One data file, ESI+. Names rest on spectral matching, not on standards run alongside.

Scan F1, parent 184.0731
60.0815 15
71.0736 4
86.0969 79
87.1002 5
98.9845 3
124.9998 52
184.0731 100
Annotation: C5H15NO4P, seen as [M]+. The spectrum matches Phosphocholine, P(=O)(O)(O)OCC[N+](C)(C)C (MSI level 2). tR 0.3 min.
Fragment ions: 60.0815: C3H10N+ protonated trimethylamine; 86.0969: C5H12N+ loss of H3PO4; 98.9845: H4O4P+ loss of C5H11N; 124.9998: C2H6O4P+ loss of C3H9N; 184.0731: C5H15NO4P+ (precursor)

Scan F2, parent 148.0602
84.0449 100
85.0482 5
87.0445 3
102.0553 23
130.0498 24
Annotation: Putatively glutamic acid (C5H9NO4, [M+H]+): NC(CCC(=O)O)C(=O)O. tR 0.4 min.
Fragment ions: 84.0449: C4H6NO+ loss of CH2O2 + H2O; 102.0553: C4H8NO2+ loss of CH2O2; 130.0498: C5H8NO3+ loss of H2O

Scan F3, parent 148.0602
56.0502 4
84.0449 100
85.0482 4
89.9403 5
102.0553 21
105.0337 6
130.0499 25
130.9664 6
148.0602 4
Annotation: [M+H]+, C5H9NO4, C(CC(=O)O)C(N)C(=O)O, glutamic acid [level 2]. (Carboxylic acids and derivatives). tR 0.6 min.
Fragment ions: 56.0502: C3H6N+ loss of C2H4O4; 84.0449: C4H6NO+ loss of CH2O2 + H2O; 102.0553: C4H8NO2+ loss of CH2O2; 130.0499: C5H8NO3+ loss of H2O; 148.0602: C5H10NO4+ (precursor)

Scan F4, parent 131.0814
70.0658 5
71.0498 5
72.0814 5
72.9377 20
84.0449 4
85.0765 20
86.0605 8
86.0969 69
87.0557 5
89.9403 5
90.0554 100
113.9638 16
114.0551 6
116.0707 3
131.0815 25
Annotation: Composition C5H11N2O2+; not identified further. Class: Carboxylic acids and derivatives. Confidence 1.00. tR 0.7 min.
Fragment ions: 70.0658: C4H8N+ loss of CH3NO2; 71.0498: C4H7O+ loss of CH4N2O; 72.0814: C4H10N+ loss of CHNO2; 84.0449: C4H6NO+ loss of CH5NO; 85.0765: C4H9N2+ loss of CH2O2; 86.0605: C4H8NO+ loss of CH3NO; 87.0557: C3H7N2O+ loss of C2H4O; 90.0554: C3H8NO2+ loss of C2H3N; 114.0551: C5H8NO2+ loss of NH3; 131.0815: C5H11N2O2+ (precursor)

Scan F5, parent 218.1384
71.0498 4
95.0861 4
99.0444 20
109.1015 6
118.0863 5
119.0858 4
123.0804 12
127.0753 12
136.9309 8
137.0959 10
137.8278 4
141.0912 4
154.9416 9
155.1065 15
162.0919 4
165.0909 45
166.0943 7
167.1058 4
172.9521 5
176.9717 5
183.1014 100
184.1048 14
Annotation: Likely formula C10H16O4 ([M+NH4]+, ion C10H20NO4+). Confidence 0.96. tR 1.5 min.
Possible structures for C10H16O4 [M+NH4]+ (probability): 6,9-dioxo-decanoic acid, CC(=O)CCC(=O)CCCCC(=O)O, p=0.17; not listed, p=0.83
Fragment ions: 99.0444: C5H7O2+; 109.1015: C8H13+; 119.0858: C9H11+ loss of CH9NO4; 123.0804: C8H11O+ loss of C2H9NO3; 127.0753: C7H11O2+ loss of C3H9NO2; 137.0959: C9H13O+ loss of CH7NO3; 155.1065: C9H15O2+ loss of CH5NO2; 165.0909: C10H13O2+ loss of 2 H2O + NH3; 183.1014: C10H15O3+ loss of H2O + NH3

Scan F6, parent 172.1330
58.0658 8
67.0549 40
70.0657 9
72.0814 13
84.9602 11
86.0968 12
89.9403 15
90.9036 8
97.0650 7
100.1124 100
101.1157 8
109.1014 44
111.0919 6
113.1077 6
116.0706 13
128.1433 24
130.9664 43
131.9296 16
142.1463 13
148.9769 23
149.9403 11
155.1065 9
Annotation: Composition C9H18NO2+; not identified further. Confidence 1.00. tR 2.1 min.
Fragment ions: 67.0549: C5H7+; 97.0650: C6H9O+ loss of C3H9NO; 109.1014: C8H13+ loss of CH5NO2; 155.1065: C9H15O2+ loss of NH3

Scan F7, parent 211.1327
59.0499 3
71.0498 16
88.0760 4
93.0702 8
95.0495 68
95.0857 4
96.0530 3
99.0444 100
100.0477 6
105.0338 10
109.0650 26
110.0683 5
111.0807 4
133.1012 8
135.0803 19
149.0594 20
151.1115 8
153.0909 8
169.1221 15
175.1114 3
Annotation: Composition C12H19O3+; not identified further. Confidence 1.00. tR 2.1 min.
Fragment ions: 71.0498: C4H7O+; 93.0702: C7H9+; 95.0495: C6H7O+; 95.0857: C7H11+; 99.0444: C5H7O2+; 105.0338: C7H5O+; 109.0650: C7H9O+; 133.1012: C10H13+ loss of C2H6O3; 135.0803: C9H11O+ loss of C3H8O2; 149.0594: C9H9O2+ loss of C3H10O; 151.1115: C10H15O+ loss of C2H4O2; 153.0909: C9H13O2+ loss of C3H6O; 169.1221: C10H17O2+ loss of C2H2O

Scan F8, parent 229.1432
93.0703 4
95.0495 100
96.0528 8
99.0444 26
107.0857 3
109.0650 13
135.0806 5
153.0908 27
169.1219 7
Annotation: Likely formula C12H20O4 ([M+H]+, ion C12H21O4+). Confidence 0.91. tR 2.1 min.
Fragment ions: 95.0495: C6H7O+; 99.0444: C5H7O2+; 109.0650: C7H9O+; 135.0806: C9H11O+ loss of C3H10O3; 153.0908: C9H13O2+ loss of C3H8O2; 169.1219: C10H17O2+ loss of C2H4O2

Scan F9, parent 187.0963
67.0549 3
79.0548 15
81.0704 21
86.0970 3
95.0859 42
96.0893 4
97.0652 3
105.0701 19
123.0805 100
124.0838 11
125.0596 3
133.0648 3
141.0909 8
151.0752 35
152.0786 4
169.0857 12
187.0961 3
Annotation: Composition C9H15O4+; not identified further. Confidence 1.00. tR 2.2 min.
Fragment ions: 79.0548: C6H7+; 81.0704: C6H9+; 95.0859: C7H11+ loss of C2H4O4; 105.0701: C8H9+ loss of CH6O4; 123.0805: C8H11O+ loss of CH2O2 + H2O; 141.0909: C8H13O2+ loss of CH2O2; 151.0752: C9H11O2+ loss of 2 H2O; 169.0857: C9H13O3+ loss of H2O; 187.0961: C9H15O4+ (precursor)

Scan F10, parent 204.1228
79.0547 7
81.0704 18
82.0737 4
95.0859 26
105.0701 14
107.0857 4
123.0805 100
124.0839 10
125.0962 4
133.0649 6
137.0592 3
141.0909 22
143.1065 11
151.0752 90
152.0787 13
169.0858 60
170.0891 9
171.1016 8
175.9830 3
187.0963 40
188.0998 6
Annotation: Composition C9H18NO4+; not identified further. Confidence 1.00. tR 2.2 min.
Fragment ions: 79.0547: C6H7+; 81.0704: C6H9+; 95.0859: C7H11+; 105.0701: C8H9+ loss of CH9NO4; 107.0857: C8H11+ loss of CH7NO4; 123.0805: C8H11O+ loss of CH7NO3; 133.0649: C9H9O+ loss of H9NO3; 141.0909: C8H13O2+ loss of CH5NO2; 143.1065: C8H15O2+ loss of CH3NO2; 151.0752: C9H11O2+ loss of 2 H2O + NH3; 169.0858: C9H13O3+ loss of H2O + NH3; 187.0963: C9H15O4+ loss of NH3

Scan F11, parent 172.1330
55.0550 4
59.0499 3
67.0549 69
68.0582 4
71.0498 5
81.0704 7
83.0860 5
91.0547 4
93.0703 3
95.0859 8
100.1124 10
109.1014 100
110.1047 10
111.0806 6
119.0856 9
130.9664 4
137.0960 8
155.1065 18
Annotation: Likely formula C9H14O2 ([M+NH4]+, ion C9H18NO2+). Confidence 0.94. tR 2.4 min.
Fragment ions: 67.0549: C5H7+; 71.0498: C4H7O+; 81.0704: C6H9+ loss of C3H9NO2; 83.0860: C6H11+ loss of C3H7NO2; 91.0547: C7H7+ loss of C2H11NO2; 95.0859: C7H11+ loss of C2H7NO2; 109.1014: C8H13+ loss of CH5NO2; 111.0806: C7H11O+ loss of C2H7NO; 119.0856: C9H11+ loss of 2 H2O + NH3; 137.0960: C9H13O+ loss of H2O + NH3; 155.1065: C9H15O2+ loss of NH3

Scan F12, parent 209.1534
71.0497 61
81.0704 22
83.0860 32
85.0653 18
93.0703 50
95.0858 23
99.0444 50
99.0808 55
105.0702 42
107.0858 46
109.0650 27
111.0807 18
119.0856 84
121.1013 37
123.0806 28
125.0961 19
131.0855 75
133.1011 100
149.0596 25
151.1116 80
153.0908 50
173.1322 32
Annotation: Composition C13H21O2+; not identified further. Confidence 1.00. tR 2.5 min.
Fragment ions: 71.0497: C4H7O+; 81.0704: C6H9+; 83.0860: C6H11+; 85.0653: C5H9O+; 93.0703: C7H9+; 95.0858: C7H11+; 99.0444: C5H7O2+; 99.0808: C6H11O+; 105.0702: C8H9+; 107.0858: C8H11+; 109.0650: C7H9O+; 111.0807: C7H11O+ loss of C6H10O; 119.0856: C9H11+ loss of C4H10O2; 121.1013: C9H13+ loss of C4H8O2; 123.0806: C8H11O+ loss of C5H10O; 125.0961: C8H13O+ loss of C5H8O; 131.0855: C10H11+ loss of C3H10O2; 133.1011: C10H13+ loss of C3H8O2; 151.1116: C10H15O+ loss of C3H6O; 153.0908: C9H13O2+ loss of C4H8; 173.1322: C13H17+ loss of 2 H2O

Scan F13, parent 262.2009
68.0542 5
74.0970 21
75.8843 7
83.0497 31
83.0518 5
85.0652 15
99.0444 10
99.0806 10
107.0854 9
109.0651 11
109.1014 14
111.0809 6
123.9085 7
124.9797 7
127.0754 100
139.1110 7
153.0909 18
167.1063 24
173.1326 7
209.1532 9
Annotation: Composition C13H28NO4+; not identified further. Confidence 0.93. tR 2.5 min.
Fragment ions: 83.0497: C5H7O+; 85.0652: C5H9O+; 99.0444: C5H7O2+; 99.0806: C6H11O+; 107.0854: C8H11+; 109.0651: C7H9O+; 109.1014: C8H13+; 111.0809: C7H11O+; 127.0754: C7H11O2+; 139.1110: C9H15O+; 167.1063: C10H15O2+ loss of C3H13NO2; 173.1326: C13H17+ loss of H11NO4; 209.1532: C13H21O2+ loss of 2 H2O + NH3

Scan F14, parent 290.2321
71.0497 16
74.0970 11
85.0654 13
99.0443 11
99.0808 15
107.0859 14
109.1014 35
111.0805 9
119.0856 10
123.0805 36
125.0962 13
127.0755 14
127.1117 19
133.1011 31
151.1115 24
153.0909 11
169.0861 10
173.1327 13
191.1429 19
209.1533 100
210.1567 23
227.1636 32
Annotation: Composition C15H32NO4+; not identified further. Confidence 0.92. tR 2.7 min.
Fragment ions: 71.0497: C4H7O+; 85.0654: C5H9O+; 99.0443: C5H7O2+; 99.0808: C6H11O+; 107.0859: C8H11+; 109.1014: C8H13+; 111.0805: C7H11O+; 119.0856: C9H11+; 123.0805: C8H11O+; 125.0962: C8H13O+; 127.0755: C7H11O2+; 127.1117: C8H15O+; 133.1011: C10H13+; 151.1115: C10H15O+; 153.0909: C9H13O2+; 173.1327: C13H17+; 191.1429: C13H19O+ loss of C2H13NO3; 209.1533: C13H21O2+ loss of C2H11NO2; 227.1636: C13H23O3+ loss of C2H9NO

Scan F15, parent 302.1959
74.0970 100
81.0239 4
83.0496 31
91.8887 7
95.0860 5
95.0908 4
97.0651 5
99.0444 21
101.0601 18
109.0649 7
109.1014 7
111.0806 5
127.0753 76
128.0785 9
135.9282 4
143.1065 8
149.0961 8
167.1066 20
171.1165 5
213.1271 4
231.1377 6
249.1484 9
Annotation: Composition C15H28NO5+; not identified further. Confidence 0.98. tR 2.8 min.
Fragment ions: 83.0496: C5H7O+; 95.0860: C7H11+; 97.0651: C6H9O+; 99.0444: C5H7O2+; 101.0601: C5H9O2+; 109.0649: C7H9O+; 109.1014: C8H13+; 111.0806: C7H11O+; 127.0753: C7H11O2+; 143.1065: C8H15O2+; 149.0961: C10H13O+; 167.1066: C10H15O2+; 171.1165: C13H15+; 213.1271: C15H17O+ loss of H11NO4; 231.1377: C15H19O2+ loss of H9NO3; 249.1484: C15H21O3+ loss of 2 H2O + NH3

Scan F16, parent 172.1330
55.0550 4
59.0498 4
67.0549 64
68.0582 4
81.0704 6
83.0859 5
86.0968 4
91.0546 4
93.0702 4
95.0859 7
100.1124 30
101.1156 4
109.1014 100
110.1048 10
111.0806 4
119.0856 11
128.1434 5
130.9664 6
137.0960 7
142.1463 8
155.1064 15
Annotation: Composition C9H18NO2+; not identified further. Confidence 1.00. tR 2.8 min.
Fragment ions: 67.0549: C5H7+; 81.0704: C6H9+ loss of C3H9NO2; 83.0859: C6H11+ loss of C3H7NO2; 95.0859: C7H11+ loss of C2H7NO2; 109.1014: C8H13+ loss of CH5NO2; 119.0856: C9H11+ loss of 2 H2O + NH3; 137.0960: C9H13O+ loss of H2O + NH3; 155.1064: C9H15O2+ loss of NH3

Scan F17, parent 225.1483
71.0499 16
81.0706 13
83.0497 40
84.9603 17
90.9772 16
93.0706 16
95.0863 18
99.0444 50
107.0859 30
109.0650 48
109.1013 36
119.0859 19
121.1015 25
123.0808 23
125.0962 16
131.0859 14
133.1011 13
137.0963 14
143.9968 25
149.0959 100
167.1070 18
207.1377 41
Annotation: Composition C13H21O3+; not identified further. Confidence 1.00. tR 3.0 min.
Fragment ions: 71.0499: C4H7O+; 81.0706: C6H9+; 83.0497: C5H7O+; 93.0706: C7H9+; 95.0863: C7H11+; 99.0444: C5H7O2+; 107.0859: C8H11+; 109.0650: C7H9O+; 109.1013: C8H13+; 119.0859: C9H11+; 121.1015: C9H13+; 123.0808: C8H11O+; 125.0962: C8H13O+; 131.0859: C10H11+ loss of C3H10O3; 133.1011: C10H13+ loss of C3H8O3; 137.0963: C9H13O+ loss of C4H8O2; 149.0959: C10H13O+ loss of C3H8O2; 167.1070: C10H15O2+ loss of C3H6O; 207.1377: C13H19O2+ loss of H2O

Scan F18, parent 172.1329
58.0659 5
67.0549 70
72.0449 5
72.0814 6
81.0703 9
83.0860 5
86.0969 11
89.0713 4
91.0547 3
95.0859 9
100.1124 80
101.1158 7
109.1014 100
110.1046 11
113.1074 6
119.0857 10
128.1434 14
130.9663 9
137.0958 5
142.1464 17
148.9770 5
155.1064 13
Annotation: Composition C9H18NO2+; not identified further. Confidence 1.00. tR 3.2 min.
Fragment ions: 67.0549: C5H7+; 81.0703: C6H9+ loss of C3H9NO2; 83.0860: C6H11+ loss of C3H7NO2; 95.0859: C7H11+ loss of C2H7NO2; 109.1014: C8H13+ loss of CH5NO2; 119.0857: C9H11+ loss of 2 H2O + NH3; 137.0958: C9H13O+ loss of H2O + NH3; 155.1064: C9H15O2+ loss of NH3

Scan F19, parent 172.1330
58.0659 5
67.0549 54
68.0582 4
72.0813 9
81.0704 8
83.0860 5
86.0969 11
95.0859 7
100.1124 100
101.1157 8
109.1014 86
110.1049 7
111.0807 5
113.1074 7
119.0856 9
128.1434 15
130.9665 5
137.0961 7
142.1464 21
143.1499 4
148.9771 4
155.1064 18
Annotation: Composition C9H18NO2+; not identified further. Confidence 1.00. tR 3.4 min.
Fragment ions: 67.0549: C5H7+; 81.0704: C6H9+ loss of C3H9NO2; 83.0860: C6H11+ loss of C3H7NO2; 95.0859: C7H11+ loss of C2H7NO2; 109.1014: C8H13+ loss of CH5NO2; 111.0807: C7H11O+ loss of C2H7NO; 119.0856: C9H11+ loss of 2 H2O + NH3; 137.0961: C9H13O+ loss of H2O + NH3; 155.1064: C9H15O2+ loss of NH3

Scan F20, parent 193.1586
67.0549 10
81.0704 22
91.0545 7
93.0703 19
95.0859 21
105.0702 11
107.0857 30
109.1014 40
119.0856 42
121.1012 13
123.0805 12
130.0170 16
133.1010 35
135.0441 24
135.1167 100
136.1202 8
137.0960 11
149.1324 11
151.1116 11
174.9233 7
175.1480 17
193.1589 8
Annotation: Composition C13H21O+; not identified further. Confidence 1.00. tR 3.4 min.
Possible structures for C13H20O [M+H]+ (probability): Ionone, CC(=O)C=CC1C(C)=CCCC1(C)C, p=0.11; not listed, p=0.89
Fragment ions: 67.0549: C5H7+; 81.0704: C6H9+; 91.0545: C7H7+; 93.0703: C7H9+; 95.0859: C7H11+ loss of C6H10O; 105.0702: C8H9+ loss of C5H12O; 107.0857: C8H11+ loss of C5H10O; 109.1014: C8H13+ loss of C5H8O; 119.0856: C9H11+ loss of C4H10O; 121.1012: C9H13+ loss of C4H8O; 123.0805: C8H11O+ loss of C5H10; 133.1010: C10H13+ loss of C3H8O; 135.1167: C10H15+ loss of C3H6O; 137.0960: C9H13O+ loss of C4H8; 149.1324: C11H17+ loss of C2H4O; 151.1116: C10H15O+ loss of C3H6; 175.1480: C13H19+ loss of H2O; 193.1589: C13H21O+ (precursor)

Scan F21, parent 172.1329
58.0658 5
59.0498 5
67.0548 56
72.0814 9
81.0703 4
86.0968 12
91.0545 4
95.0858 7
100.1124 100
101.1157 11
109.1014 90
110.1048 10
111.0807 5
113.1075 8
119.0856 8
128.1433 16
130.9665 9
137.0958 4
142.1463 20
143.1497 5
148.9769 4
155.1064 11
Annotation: Composition C9H18NO2+; not identified further. Confidence 1.00. tR 3.6 min.
Fragment ions: 59.0498: C3H7O+; 67.0548: C5H7+; 95.0858: C7H11+ loss of C2H7NO2; 109.1014: C8H13+ loss of CH5NO2; 111.0807: C7H11O+ loss of C2H7NO; 119.0856: C9H11+ loss of 2 H2O + NH3; 137.0958: C9H13O+ loss of H2O + NH3; 155.1064: C9H15O2+ loss of NH3

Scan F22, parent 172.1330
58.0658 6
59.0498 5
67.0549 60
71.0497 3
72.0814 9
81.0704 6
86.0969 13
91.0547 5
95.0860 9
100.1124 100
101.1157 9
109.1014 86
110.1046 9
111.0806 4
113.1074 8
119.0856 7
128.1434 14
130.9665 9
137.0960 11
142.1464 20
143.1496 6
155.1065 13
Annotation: Composition C9H18NO2+; not identified further. Confidence 1.00. tR 3.8 min.
Fragment ions: 59.0498: C3H7O+; 67.0549: C5H7+; 81.0704: C6H9+ loss of C3H9NO2; 91.0547: C7H7+ loss of C2H11NO2; 95.0860: C7H11+ loss of C2H7NO2; 109.1014: C8H13+ loss of CH5NO2; 111.0806: C7H11O+ loss of C2H7NO; 119.0856: C9H11+ loss of 2 H2O + NH3; 137.0960: C9H13O+ loss of H2O + NH3; 155.1065: C9H15O2+ loss of NH3

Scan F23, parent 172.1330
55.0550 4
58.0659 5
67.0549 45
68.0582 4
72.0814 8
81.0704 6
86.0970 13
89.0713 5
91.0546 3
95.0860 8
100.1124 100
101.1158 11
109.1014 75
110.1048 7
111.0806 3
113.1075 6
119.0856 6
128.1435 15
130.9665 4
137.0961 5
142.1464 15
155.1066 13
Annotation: Composition C9H18NO2+; not identified further. Confidence 1.00. tR 4.0 min.
Fragment ions: 55.0550: C4H7+; 67.0549: C5H7+; 81.0704: C6H9+ loss of C3H9NO2; 95.0860: C7H11+ loss of C2H7NO2; 109.1014: C8H13+ loss of CH5NO2; 119.0856: C9H11+ loss of 2 H2O + NH3; 137.0961: C9H13O+ loss of H2O + NH3; 155.1066: C9H15O2+ loss of NH3

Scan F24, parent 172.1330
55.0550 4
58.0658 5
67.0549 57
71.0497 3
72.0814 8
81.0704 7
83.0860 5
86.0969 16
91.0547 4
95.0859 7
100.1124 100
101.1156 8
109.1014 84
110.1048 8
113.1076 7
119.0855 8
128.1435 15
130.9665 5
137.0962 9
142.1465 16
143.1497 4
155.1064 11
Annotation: Composition C9H18NO2+; not identified further. Confidence 1.00. tR 4.1 min.
Fragment ions: 55.0550: C4H7+; 67.0549: C5H7+; 81.0704: C6H9+ loss of C3H9NO2; 83.0860: C6H11+ loss of C3H7NO2; 95.0859: C7H11+ loss of C2H7NO2; 109.1014: C8H13+ loss of CH5NO2; 119.0855: C9H11+ loss of 2 H2O + NH3; 137.0962: C9H13O+ loss of H2O + NH3; 155.1064: C9H15O2+ loss of NH3

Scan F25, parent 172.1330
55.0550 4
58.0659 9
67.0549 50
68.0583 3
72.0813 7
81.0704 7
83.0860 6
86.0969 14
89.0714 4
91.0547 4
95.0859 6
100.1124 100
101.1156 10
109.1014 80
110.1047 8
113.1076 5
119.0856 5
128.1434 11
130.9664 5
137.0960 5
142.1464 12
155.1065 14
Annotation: Composition C9H18NO2+; not identified further. Confidence 1.00. tR 4.3 min.
Fragment ions: 55.0550: C4H7+; 67.0549: C5H7+; 81.0704: C6H9+ loss of C3H9NO2; 83.0860: C6H11+ loss of C3H7NO2; 91.0547: C7H7+ loss of C2H11NO2; 95.0859: C7H11+ loss of C2H7NO2; 109.1014: C8H13+ loss of CH5NO2; 119.0856: C9H11+ loss of 2 H2O + NH3; 137.0960: C9H13O+ loss of H2O + NH3; 155.1065: C9H15O2+ loss of NH3

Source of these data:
Species: Homo sapiens
Mass spectrometer: Q Exactive
Study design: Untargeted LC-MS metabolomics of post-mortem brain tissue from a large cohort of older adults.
Sample metadata: material: brain tissue
Data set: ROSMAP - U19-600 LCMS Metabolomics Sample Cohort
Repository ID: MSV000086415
